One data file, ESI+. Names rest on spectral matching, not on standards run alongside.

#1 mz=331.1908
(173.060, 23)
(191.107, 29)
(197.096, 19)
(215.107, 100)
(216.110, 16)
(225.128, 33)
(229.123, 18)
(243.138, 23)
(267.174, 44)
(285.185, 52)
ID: [M+H]+ of carnosol (C20H26O4); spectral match. C1CCC(C)(C)C2CC3OC(=O)C12c1c3cc(C(C)C)c(O)c1O. RT 4.4 min.
Annotated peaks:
- 285.185: C19H25O2+ loss of CH2O2
- 267.174: C19H23O+ loss of CH2O2 + H2O
- 243.138: C16H19O2+ loss of C4H8O2
- 229.123: C15H17O2+ loss of C5H10O2
- 225.128: C16H17O+ loss of C4H10O3
- 215.107: C14H15O2+ loss of C6H12O2
- 197.096: C14H13O+ loss of C6H14O3
- 191.107: C12H15O2+ loss of C8H12O2
- 173.060: C11H9O2+ loss of C9H18O2

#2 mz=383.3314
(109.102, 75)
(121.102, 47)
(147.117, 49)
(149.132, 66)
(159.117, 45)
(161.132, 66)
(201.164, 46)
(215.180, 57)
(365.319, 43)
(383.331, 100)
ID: Composition C27H43O+; not identified further. Class: Steroids and steroid derivatives. RT 4.5 min.
Annotated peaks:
- 383.331: C27H43O+ (precursor)
- 365.319: C27H41+ loss of H2O
- 215.180: C16H23+ loss of C11H20O
- 201.164: C15H21+ loss of C12H22O
- 161.132: C12H17+
- 159.117: C12H15+
- 149.132: C11H17+
- 147.117: C11H15+
- 121.102: C9H13+
- 109.102: C8H13+

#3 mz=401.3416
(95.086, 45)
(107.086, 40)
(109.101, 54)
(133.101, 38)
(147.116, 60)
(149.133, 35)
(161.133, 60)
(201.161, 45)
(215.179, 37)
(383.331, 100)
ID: Composition C27H45O2+; not identified further. Class: Steroids and steroid derivatives. RT 4.5 min.
Annotated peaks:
- 383.331: C27H43O+ loss of H2O
- 215.179: C16H23+ loss of C11H22O2
- 161.133: C12H17+
- 149.133: C11H17+
- 147.116: C11H15+
- 133.101: C10H13+
- 109.101: C8H13+
- 107.086: C8H11+
- 95.086: C7H11+

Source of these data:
This injection: blank or medium control
